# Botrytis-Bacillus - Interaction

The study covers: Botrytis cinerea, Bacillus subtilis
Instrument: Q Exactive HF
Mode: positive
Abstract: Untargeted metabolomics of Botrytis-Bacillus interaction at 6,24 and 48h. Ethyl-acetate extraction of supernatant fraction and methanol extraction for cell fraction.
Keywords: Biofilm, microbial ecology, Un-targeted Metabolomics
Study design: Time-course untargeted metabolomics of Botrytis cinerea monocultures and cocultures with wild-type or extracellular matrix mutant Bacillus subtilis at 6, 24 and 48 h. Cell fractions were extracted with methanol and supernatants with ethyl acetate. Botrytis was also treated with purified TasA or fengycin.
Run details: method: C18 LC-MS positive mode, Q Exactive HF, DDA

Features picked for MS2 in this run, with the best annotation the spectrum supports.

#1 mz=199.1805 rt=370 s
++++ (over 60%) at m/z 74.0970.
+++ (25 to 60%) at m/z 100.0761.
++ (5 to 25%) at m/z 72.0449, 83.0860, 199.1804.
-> Ion C11H23N2O+, likely [M+H]+ of C11H22N2O; structure open. Class: Organic carbonic acids and derivatives. (p = 0.96).
Peak formulas, by exact mass: 72.0449 C3H6NO+; 74.0970 C4H12N+; 83.0860 C6H11+; 100.0761 C5H10NO+; 199.1804 C11H23N2O+ precursor
Ranked candidates for C11H22N2O [M+H]+: 3-cyclohexyl-1,1-diethylurea, CCN(CC)C(=O)NC1CCCCC1: 0.20; other: 0.80

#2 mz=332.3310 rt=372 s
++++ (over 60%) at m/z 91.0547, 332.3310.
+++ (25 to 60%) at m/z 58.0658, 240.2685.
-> Benzyl-dimethyl-tetradecylammonium, CCCCCCCCCCCCCC[N+](C)(C)Cc1ccccc1 or a close isomer (C23H42N, [M]+). Class: Benzene and substituted derivatives. (p = 0.96).
Peak formulas, by exact mass: 58.0658 C3H8N+; 91.0547 C7H7+; 240.2685 C16H34N+; 332.3310 C23H42N+ precursor
Ranked candidates for C23H42N [M]+: Benzyl-dimethyl-tetradecylammonium, CCCCCCCCCCCCCC[N+](C)(C)Cc1ccccc1: 0.96; other: 0.04

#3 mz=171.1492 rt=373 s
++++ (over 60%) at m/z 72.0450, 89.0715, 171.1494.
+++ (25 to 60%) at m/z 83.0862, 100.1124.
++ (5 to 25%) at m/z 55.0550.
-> Ion C9H19N2O+, likely [M+H]+ of C9H18N2O; structure open. (p = 0.95).
Peak formulas, by exact mass: 55.0550 C4H7+; 72.0450 C3H6NO+; 83.0862 C6H11+; 89.0715 C3H9N2O+; 100.1124 C6H14N+; 171.1494 C9H19N2O+ precursor
Ranked candidates for C9H18N2O [M+H]+: 3-Cyclohexyl-1,1-dimethylurea, CN(C)C(=O)NC1CCCCC1: 0.24; 3-(cyclohexylamino)propanamide, NC(=O)CCNC1CCCCC1: 0.04; other: 0.72

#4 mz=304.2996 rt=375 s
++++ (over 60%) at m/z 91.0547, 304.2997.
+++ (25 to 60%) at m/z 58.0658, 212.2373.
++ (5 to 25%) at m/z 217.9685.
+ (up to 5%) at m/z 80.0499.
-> Benzododecinium, CCCCCCCCCCCC[N+](C)(C)Cc1ccccc1 or a close isomer (C21H38N, [M]+). Class: Benzene and substituted derivatives. (p = 0.96).
Peak formulas, by exact mass: 58.0658 C3H8N+; 80.0499 C5H6N+; 91.0547 C7H7+; 212.2373 C14H30N+; 304.2997 C21H38N+ precursor
Ranked candidates for C21H38N [M]+: Benzododecinium, CCCCCCCCCCCC[N+](C)(C)Cc1ccccc1: 0.96; other: 0.04

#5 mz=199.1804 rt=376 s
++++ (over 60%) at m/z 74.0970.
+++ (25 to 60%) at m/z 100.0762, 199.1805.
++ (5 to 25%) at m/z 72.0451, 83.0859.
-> Composition C11H23N2O+; not identified further. Class: Organic carbonic acids and derivatives. May be an in-source fragment. (p = 1.00).
Peak formulas, by exact mass: 72.0451 C3H6NO+; 74.0970 C4H12N+; 83.0859 C6H11+; 100.0762 C5H10NO+; 199.1805 C11H23N2O+ precursor

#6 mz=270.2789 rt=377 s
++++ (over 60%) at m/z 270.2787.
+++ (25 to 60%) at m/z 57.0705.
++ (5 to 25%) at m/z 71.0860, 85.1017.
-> Composition C17H36NO+; not identified further. (p = 1.00).
Peak formulas, by exact mass: 57.0705 C4H9+; 71.0860 C5H11+; 85.1017 C6H13+; 270.2787 C17H36NO+ precursor

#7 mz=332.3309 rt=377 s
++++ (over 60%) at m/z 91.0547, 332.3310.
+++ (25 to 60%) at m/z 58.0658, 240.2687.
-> Benzyl-dimethyl-tetradecylammonium, CCCCCCCCCCCCCC[N+](C)(C)Cc1ccccc1 or a close isomer (C23H42N, [M]+). Class: Benzene and substituted derivatives. (p = 0.97).
Peak formulas, by exact mass: 58.0658 C3H8N+; 91.0547 C7H7+; 240.2687 C16H34N+; 332.3310 C23H42N+ precursor
Ranked candidates for C23H42N [M]+: Benzyl-dimethyl-tetradecylammonium, CCCCCCCCCCCCCC[N+](C)(C)Cc1ccccc1: 0.97; other: 0.03

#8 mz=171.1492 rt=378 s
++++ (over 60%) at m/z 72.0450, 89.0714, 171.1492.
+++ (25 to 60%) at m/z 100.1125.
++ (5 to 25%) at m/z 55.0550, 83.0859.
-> Ion C9H19N2O+, likely [M+H]+ of C9H18N2O; structure open. (p = 0.95).
Peak formulas, by exact mass: 55.0550 C4H7+; 72.0450 C3H6NO+; 83.0859 C6H11+; 89.0714 C3H9N2O+; 100.1125 C6H14N+; 171.1492 C9H19N2O+ precursor
Ranked candidates for C9H18N2O [M+H]+: 3-Cyclohexyl-1,1-dimethylurea, CN(C)C(=O)NC1CCCCC1: 0.26; 3-(cyclohexylamino)propanamide, NC(=O)CCNC1CCCCC1: 0.03; 1-Cyclohexyl-3-ethylurea, CCNC(=O)NC1CCCCC1: 0.03; other: 0.68

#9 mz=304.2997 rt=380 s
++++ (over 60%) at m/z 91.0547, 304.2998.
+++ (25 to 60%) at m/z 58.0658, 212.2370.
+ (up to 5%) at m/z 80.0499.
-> Benzododecinium, CCCCCCCCCCCC[N+](C)(C)Cc1ccccc1 or a close isomer (C21H38N, [M]+). Class: Benzene and substituted derivatives. (p = 0.97).
Peak formulas, by exact mass: 58.0658 C3H8N+; 80.0499 C5H6N+; 91.0547 C7H7+; 212.2370 C14H30N+; 304.2998 C21H38N+ precursor
Ranked candidates for C21H38N [M]+: Benzododecinium, CCCCCCCCCCCC[N+](C)(C)Cc1ccccc1: 0.97; other: 0.03

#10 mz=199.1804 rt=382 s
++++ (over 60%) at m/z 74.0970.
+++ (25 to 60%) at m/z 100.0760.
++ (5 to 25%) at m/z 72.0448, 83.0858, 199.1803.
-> Ion C11H23N2O+, likely [M+H]+ of C11H22N2O; structure open. Class: Organic carbonic acids and derivatives. (p = 0.95).
Peak formulas, by exact mass: 72.0448 C3H6NO+; 74.0970 C4H12N+; 83.0858 C6H11+; 100.0760 C5H10NO+; 199.1803 C11H23N2O+ precursor
Ranked candidates for C11H22N2O [M+H]+: 3-cyclohexyl-1,1-diethylurea, CCN(CC)C(=O)NC1CCCCC1: 0.20; other: 0.80

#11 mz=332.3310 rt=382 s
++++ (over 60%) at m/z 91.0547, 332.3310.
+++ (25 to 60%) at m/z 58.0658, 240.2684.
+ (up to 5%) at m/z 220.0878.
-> Benzyl-dimethyl-tetradecylammonium, CCCCCCCCCCCCCC[N+](C)(C)Cc1ccccc1 or a close isomer (C23H42N, [M]+). Class: Benzene and substituted derivatives. (p = 0.96).
Peak formulas, by exact mass: 58.0658 C3H8N+; 91.0547 C7H7+; 240.2684 C16H34N+; 332.3310 C23H42N+ precursor
Ranked candidates for C23H42N [M]+: Benzyl-dimethyl-tetradecylammonium, CCCCCCCCCCCCCC[N+](C)(C)Cc1ccccc1: 0.96; other: 0.04

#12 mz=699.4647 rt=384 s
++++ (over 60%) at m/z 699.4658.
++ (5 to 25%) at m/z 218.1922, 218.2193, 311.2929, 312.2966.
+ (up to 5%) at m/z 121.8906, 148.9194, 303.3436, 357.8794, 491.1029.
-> No confident match or formula.

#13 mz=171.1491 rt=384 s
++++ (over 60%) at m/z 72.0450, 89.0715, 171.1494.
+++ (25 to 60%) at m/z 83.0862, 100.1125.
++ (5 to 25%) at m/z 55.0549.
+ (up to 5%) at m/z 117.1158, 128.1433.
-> Ion C9H19N2O+, likely [M+H]+ of C9H18N2O; structure open. (p = 0.92).
Peak formulas, by exact mass: 55.0549 C4H7+; 72.0450 C3H6NO+; 83.0862 C6H11+; 89.0715 C3H9N2O+; 100.1125 C6H14N+; 128.1433 C8H18N+; 171.1494 C9H19N2O+ precursor

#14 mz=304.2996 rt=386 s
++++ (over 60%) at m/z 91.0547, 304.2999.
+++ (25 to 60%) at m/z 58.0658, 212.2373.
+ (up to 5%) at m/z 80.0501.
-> Benzododecinium, CCCCCCCCCCCC[N+](C)(C)Cc1ccccc1 or a close isomer (C21H38N, [M]+). Class: Benzene and substituted derivatives. (p = 0.97).
Peak formulas, by exact mass: 58.0658 C3H8N+; 80.0501 C5H6N+; 91.0547 C7H7+; 212.2373 C14H30N+; 304.2999 C21H38N+ precursor
Ranked candidates for C21H38N [M]+: Benzododecinium, CCCCCCCCCCCC[N+](C)(C)Cc1ccccc1: 0.97; other: 0.03

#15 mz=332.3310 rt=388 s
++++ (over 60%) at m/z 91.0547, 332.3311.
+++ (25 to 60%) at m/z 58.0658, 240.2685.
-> Benzyl-dimethyl-tetradecylammonium, CCCCCCCCCCCCCC[N+](C)(C)Cc1ccccc1 or a close isomer (C23H42N, [M]+). Class: Benzene and substituted derivatives. (p = 0.97).
Peak formulas, by exact mass: 58.0658 C3H8N+; 91.0547 C7H7+; 240.2685 C16H34N+; 332.3311 C23H42N+ precursor
Ranked candidates for C23H42N [M]+: Benzyl-dimethyl-tetradecylammonium, CCCCCCCCCCCCCC[N+](C)(C)Cc1ccccc1: 0.97; other: 0.03

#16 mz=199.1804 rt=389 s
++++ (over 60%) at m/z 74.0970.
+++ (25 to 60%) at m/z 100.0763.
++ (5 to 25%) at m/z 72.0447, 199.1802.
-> Ion C11H23N2O+, likely [M+H]+ of C11H22N2O; structure open. Class: Organic carbonic acids and derivatives. (p = 0.96).
Peak formulas, by exact mass: 72.0447 C3H6NO+; 74.0970 C4H12N+; 100.0763 C5H10NO+; 199.1802 C11H23N2O+ precursor
Ranked candidates for C11H22N2O [M+H]+: 3-cyclohexyl-1,1-diethylurea, CCN(CC)C(=O)NC1CCCCC1: 0.20; other: 0.80

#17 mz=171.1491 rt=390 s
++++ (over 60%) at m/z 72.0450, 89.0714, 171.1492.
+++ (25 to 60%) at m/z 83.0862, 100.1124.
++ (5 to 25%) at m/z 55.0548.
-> Ion C9H19N2O+, likely [M+H]+ of C9H18N2O; structure open. (p = 0.95).
Peak formulas, by exact mass: 55.0548 C4H7+; 72.0450 C3H6NO+; 83.0862 C6H11+; 89.0714 C3H9N2O+; 100.1124 C6H14N+; 171.1492 C9H19N2O+ precursor
Ranked candidates for C9H18N2O [M+H]+: 3-Cyclohexyl-1,1-dimethylurea, CN(C)C(=O)NC1CCCCC1: 0.23; other: 0.77

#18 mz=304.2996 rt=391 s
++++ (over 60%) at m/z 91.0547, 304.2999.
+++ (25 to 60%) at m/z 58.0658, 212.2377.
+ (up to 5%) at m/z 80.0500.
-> Benzododecinium, CCCCCCCCCCCC[N+](C)(C)Cc1ccccc1 or a close isomer (C21H38N, [M]+). Class: Benzene and substituted derivatives. (p = 0.97).
Peak formulas, by exact mass: 58.0658 C3H8N+; 80.0500 C5H6N+; 91.0547 C7H7+; 212.2377 C14H30N+; 304.2999 C21H38N+ precursor
Ranked candidates for C21H38N [M]+: Benzododecinium, CCCCCCCCCCCC[N+](C)(C)Cc1ccccc1: 0.97; other: 0.03

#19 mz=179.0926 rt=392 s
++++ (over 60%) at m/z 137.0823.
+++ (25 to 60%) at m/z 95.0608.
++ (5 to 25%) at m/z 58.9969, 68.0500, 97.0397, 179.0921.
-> Ion C8H11N4O+, likely [M+H]+ of C8H10N4O; structure open. (p = 0.90).
Peak formulas, by exact mass: 68.0500 C4H6N+; 95.0608 C5H7N2+; 97.0397 C4H5N2O+; 137.0823 C6H9N4+; 179.0921 C8H11N4O+ precursor

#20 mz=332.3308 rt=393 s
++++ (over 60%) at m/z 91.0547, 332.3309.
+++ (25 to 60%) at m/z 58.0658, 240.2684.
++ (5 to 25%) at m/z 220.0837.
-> Benzyl-dimethyl-tetradecylammonium, CCCCCCCCCCCCCC[N+](C)(C)Cc1ccccc1 or a close isomer (C23H42N, [M]+). Class: Benzene and substituted derivatives. (p = 0.96).
Peak formulas, by exact mass: 58.0658 C3H8N+; 91.0547 C7H7+; 240.2684 C16H34N+; 332.3309 C23H42N+ precursor
Ranked candidates for C23H42N [M]+: Benzyl-dimethyl-tetradecylammonium, CCCCCCCCCCCCCC[N+](C)(C)Cc1ccccc1: 0.96; other: 0.04

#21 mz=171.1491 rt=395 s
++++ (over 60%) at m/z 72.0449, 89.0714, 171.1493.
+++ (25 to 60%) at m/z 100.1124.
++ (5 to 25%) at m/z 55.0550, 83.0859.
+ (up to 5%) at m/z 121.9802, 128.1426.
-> Ion C9H19N2O+, likely [M+H]+ of C9H18N2O; structure open. (p = 0.92).
Peak formulas, by exact mass: 55.0550 C4H7+; 72.0449 C3H6NO+; 83.0859 C6H11+; 89.0714 C3H9N2O+; 100.1124 C6H14N+; 128.1426 C8H18N+; 171.1493 C9H19N2O+ precursor

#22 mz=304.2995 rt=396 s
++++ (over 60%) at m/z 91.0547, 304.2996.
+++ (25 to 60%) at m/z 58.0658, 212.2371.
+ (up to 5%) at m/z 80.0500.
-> Benzododecinium, CCCCCCCCCCCC[N+](C)(C)Cc1ccccc1 or a close isomer (C21H38N, [M]+). Class: Benzene and substituted derivatives. (p = 0.97).
Peak formulas, by exact mass: 58.0658 C3H8N+; 80.0500 C5H6N+; 91.0547 C7H7+; 212.2371 C14H30N+; 304.2996 C21H38N+ precursor
Ranked candidates for C21H38N [M]+: Benzododecinium, CCCCCCCCCCCC[N+](C)(C)Cc1ccccc1: 0.97; other: 0.03

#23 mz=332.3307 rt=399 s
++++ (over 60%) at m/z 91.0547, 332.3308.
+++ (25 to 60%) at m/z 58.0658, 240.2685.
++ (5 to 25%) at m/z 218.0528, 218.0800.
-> Benzyl-dimethyl-tetradecylammonium, CCCCCCCCCCCCCC[N+](C)(C)Cc1ccccc1 or a close isomer (C23H42N, [M]+). Class: Benzene and substituted derivatives. (p = 0.95).
Peak formulas, by exact mass: 58.0658 C3H8N+; 91.0547 C7H7+; 240.2685 C16H34N+; 332.3308 C23H42N+ precursor
Ranked candidates for C23H42N [M]+: Benzyl-dimethyl-tetradecylammonium, CCCCCCCCCCCCCC[N+](C)(C)Cc1ccccc1: 0.95; other: 0.05

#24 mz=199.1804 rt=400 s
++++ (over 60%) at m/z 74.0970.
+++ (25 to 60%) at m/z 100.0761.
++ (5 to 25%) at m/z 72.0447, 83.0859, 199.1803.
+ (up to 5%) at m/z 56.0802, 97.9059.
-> Ion C11H23N2O+, likely [M+H]+ of C11H22N2O; structure open. Class: Organic carbonic acids and derivatives. (p = 0.95).
Peak formulas, by exact mass: 72.0447 C3H6NO+; 74.0970 C4H12N+; 83.0859 C6H11+; 100.0761 C5H10NO+; 199.1803 C11H23N2O+ precursor
Ranked candidates for C11H22N2O [M+H]+: 3-cyclohexyl-1,1-diethylurea, CCN(CC)C(=O)NC1CCCCC1: 0.20; other: 0.80

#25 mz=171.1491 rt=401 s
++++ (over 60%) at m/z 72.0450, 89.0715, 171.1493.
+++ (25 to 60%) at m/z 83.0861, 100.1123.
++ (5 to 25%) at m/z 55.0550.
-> Ion C9H19N2O+, likely [M+H]+ of C9H18N2O; structure open. (p = 0.95).
Peak formulas, by exact mass: 55.0550 C4H7+; 72.0450 C3H6NO+; 83.0861 C6H11+; 89.0715 C3H9N2O+; 100.1123 C6H14N+; 171.1493 C9H19N2O+ precursor
Ranked candidates for C9H18N2O [M+H]+: 3-Cyclohexyl-1,1-dimethylurea, CN(C)C(=O)NC1CCCCC1: 0.23; 3-(cyclohexylamino)propanamide, NC(=O)CCNC1CCCCC1: 0.03; other: 0.74

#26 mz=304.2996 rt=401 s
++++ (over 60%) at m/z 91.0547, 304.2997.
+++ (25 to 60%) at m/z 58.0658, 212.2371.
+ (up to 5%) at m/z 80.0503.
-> Benzododecinium, CCCCCCCCCCCC[N+](C)(C)Cc1ccccc1 or a close isomer (C21H38N, [M]+). Class: Benzene and substituted derivatives. (p = 0.97).
Peak formulas, by exact mass: 58.0658 C3H8N+; 80.0503 C5H6N+; 91.0547 C7H7+; 212.2371 C14H30N+; 304.2997 C21H38N+ precursor
Ranked candidates for C21H38N [M]+: Benzododecinium, CCCCCCCCCCCC[N+](C)(C)Cc1ccccc1: 0.97; other: 0.03

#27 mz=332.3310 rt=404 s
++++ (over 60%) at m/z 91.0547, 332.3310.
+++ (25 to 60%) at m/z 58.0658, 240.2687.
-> Benzyl-dimethyl-tetradecylammonium, CCCCCCCCCCCCCC[N+](C)(C)Cc1ccccc1 or a close isomer (C23H42N, [M]+). Class: Benzene and substituted derivatives. (p = 0.96).
Peak formulas, by exact mass: 58.0658 C3H8N+; 91.0547 C7H7+; 240.2687 C16H34N+; 332.3310 C23H42N+ precursor
Ranked candidates for C23H42N [M]+: Benzyl-dimethyl-tetradecylammonium, CCCCCCCCCCCCCC[N+](C)(C)Cc1ccccc1: 0.96; other: 0.04

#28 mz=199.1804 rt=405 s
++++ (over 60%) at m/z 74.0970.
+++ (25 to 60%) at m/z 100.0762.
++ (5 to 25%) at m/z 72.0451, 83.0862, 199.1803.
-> Ion C11H23N2O+, likely [M+H]+ of C11H22N2O; structure open. Class: Organic carbonic acids and derivatives. (p = 0.96).
Peak formulas, by exact mass: 72.0451 C3H6NO+; 74.0970 C4H12N+; 83.0862 C6H11+; 100.0762 C5H10NO+; 199.1803 C11H23N2O+ precursor
Ranked candidates for C11H22N2O [M+H]+: 3-cyclohexyl-1,1-diethylurea, CCN(CC)C(=O)NC1CCCCC1: 0.20; other: 0.80

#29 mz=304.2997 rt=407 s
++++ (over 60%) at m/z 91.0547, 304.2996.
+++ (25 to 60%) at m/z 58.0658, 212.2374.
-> Benzododecinium, CCCCCCCCCCCC[N+](C)(C)Cc1ccccc1 or a close isomer (C21H38N, [M]+). Class: Benzene and substituted derivatives. (p = 0.97).
Peak formulas, by exact mass: 58.0658 C3H8N+; 91.0547 C7H7+; 212.2374 C14H30N+; 304.2996 C21H38N+ precursor
Ranked candidates for C21H38N [M]+: Benzododecinium, CCCCCCCCCCCC[N+](C)(C)Cc1ccccc1: 0.97; other: 0.03

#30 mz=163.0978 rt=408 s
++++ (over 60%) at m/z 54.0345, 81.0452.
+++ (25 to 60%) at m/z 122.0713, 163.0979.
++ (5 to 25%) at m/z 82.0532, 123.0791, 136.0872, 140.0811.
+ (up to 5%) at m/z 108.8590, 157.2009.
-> Composition C8H11N4+; not identified further. (p = 1.00).
Peak formulas, by exact mass: 54.0345 C3H4N+; 81.0452 C4H5N2+; 122.0713 C6H8N3+; 136.0872 C7H10N3+; 163.0979 C8H11N4+ precursor

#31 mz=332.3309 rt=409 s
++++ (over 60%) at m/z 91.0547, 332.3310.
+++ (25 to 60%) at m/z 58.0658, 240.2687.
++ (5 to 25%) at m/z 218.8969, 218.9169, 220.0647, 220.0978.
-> Benzyl-dimethyl-tetradecylammonium, CCCCCCCCCCCCCC[N+](C)(C)Cc1ccccc1 or a close isomer (C23H42N, [M]+). Class: Benzene and substituted derivatives. (p = 0.94).
Peak formulas, by exact mass: 58.0658 C3H8N+; 91.0547 C7H7+; 240.2687 C16H34N+; 332.3310 C23H42N+ precursor
Ranked candidates for C23H42N [M]+: Benzyl-dimethyl-tetradecylammonium, CCCCCCCCCCCCCC[N+](C)(C)Cc1ccccc1: 0.94; other: 0.06

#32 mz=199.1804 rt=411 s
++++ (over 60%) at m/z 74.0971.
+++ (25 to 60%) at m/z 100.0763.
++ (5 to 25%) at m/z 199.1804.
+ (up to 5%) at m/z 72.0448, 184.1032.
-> Ion C11H23N2O+, likely [M+H]+ of C11H22N2O; structure open. Class: Organic carbonic acids and derivatives. (p = 0.96).
Peak formulas, by exact mass: 72.0448 C3H6NO+; 74.0971 C4H12N+; 100.0763 C5H10NO+; 199.1804 C11H23N2O+ precursor
Ranked candidates for C11H22N2O [M+H]+: 3-cyclohexyl-1,1-diethylurea, CCN(CC)C(=O)NC1CCCCC1: 0.20; other: 0.80

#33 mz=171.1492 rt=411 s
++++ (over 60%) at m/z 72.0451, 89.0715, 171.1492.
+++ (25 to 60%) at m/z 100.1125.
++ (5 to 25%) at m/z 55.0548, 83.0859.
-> Ion C9H19N2O+, likely [M+H]+ of C9H18N2O; structure open. (p = 0.95).
Peak formulas, by exact mass: 55.0548 C4H7+; 72.0451 C3H6NO+; 83.0859 C6H11+; 89.0715 C3H9N2O+; 100.1125 C6H14N+; 171.1492 C9H19N2O+ precursor
Ranked candidates for C9H18N2O [M+H]+: 3-Cyclohexyl-1,1-dimethylurea, CN(C)C(=O)NC1CCCCC1: 0.31; 3-(cyclohexylamino)propanamide, NC(=O)CCNC1CCCCC1: 0.03; other: 0.66

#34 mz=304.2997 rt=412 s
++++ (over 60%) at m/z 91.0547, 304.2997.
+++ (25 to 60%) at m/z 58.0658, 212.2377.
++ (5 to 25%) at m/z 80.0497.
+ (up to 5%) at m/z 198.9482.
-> Benzododecinium, CCCCCCCCCCCC[N+](C)(C)Cc1ccccc1 or a close isomer (C21H38N, [M]+). Class: Benzene and substituted derivatives. (p = 0.97).
Peak formulas, by exact mass: 58.0658 C3H8N+; 80.0497 C5H6N+; 91.0547 C7H7+; 212.2377 C14H30N+; 304.2997 C21H38N+ precursor
Ranked candidates for C21H38N [M]+: Benzododecinium, CCCCCCCCCCCC[N+](C)(C)Cc1ccccc1: 0.97; other: 0.03

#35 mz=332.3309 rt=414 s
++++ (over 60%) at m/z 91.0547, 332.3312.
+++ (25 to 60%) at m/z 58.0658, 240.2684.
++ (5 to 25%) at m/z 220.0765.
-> Benzyl-dimethyl-tetradecylammonium, CCCCCCCCCCCCCC[N+](C)(C)Cc1ccccc1 or a close isomer (C23H42N, [M]+). Class: Benzene and substituted derivatives. (p = 0.96).
Peak formulas, by exact mass: 58.0658 C3H8N+; 91.0547 C7H7+; 240.2684 C16H34N+; 332.3312 C23H42N+ precursor
Ranked candidates for C23H42N [M]+: Benzyl-dimethyl-tetradecylammonium, CCCCCCCCCCCCCC[N+](C)(C)Cc1ccccc1: 0.96; other: 0.04

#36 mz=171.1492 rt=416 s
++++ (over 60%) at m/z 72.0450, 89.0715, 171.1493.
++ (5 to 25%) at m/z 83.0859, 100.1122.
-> Ion C9H19N2O+, likely [M+H]+ of C9H18N2O; structure open. (p = 0.95).
Peak formulas, by exact mass: 72.0450 C3H6NO+; 83.0859 C6H11+; 89.0715 C3H9N2O+; 100.1122 C6H14N+; 171.1493 C9H19N2O+ precursor
Ranked candidates for C9H18N2O [M+H]+: 3-Cyclohexyl-1,1-dimethylurea, CN(C)C(=O)NC1CCCCC1: 0.35; other: 0.65

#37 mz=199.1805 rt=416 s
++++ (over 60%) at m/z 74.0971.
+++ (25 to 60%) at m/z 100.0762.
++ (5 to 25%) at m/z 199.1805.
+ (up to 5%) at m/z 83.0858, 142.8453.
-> Ion C11H23N2O+, likely [M+H]+ of C11H22N2O; structure open. Class: Organic carbonic acids and derivatives. (p = 0.96).
Peak formulas, by exact mass: 74.0971 C4H12N+; 83.0858 C6H11+; 100.0762 C5H10NO+; 199.1805 C11H23N2O+ precursor
Ranked candidates for C11H22N2O [M+H]+: 3-cyclohexyl-1,1-diethylurea, CCN(CC)C(=O)NC1CCCCC1: 0.20; other: 0.80

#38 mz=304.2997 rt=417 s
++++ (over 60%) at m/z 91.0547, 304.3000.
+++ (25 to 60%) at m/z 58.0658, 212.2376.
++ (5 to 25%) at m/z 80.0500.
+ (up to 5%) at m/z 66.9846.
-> Benzododecinium, CCCCCCCCCCCC[N+](C)(C)Cc1ccccc1 or a close isomer (C21H38N, [M]+). Class: Benzene and substituted derivatives. (p = 0.97).
Peak formulas, by exact mass: 58.0658 C3H8N+; 80.0500 C5H6N+; 91.0547 C7H7+; 212.2376 C14H30N+; 304.3000 C21H38N+ precursor
Ranked candidates for C21H38N [M]+: Benzododecinium, CCCCCCCCCCCC[N+](C)(C)Cc1ccccc1: 0.97; other: 0.03
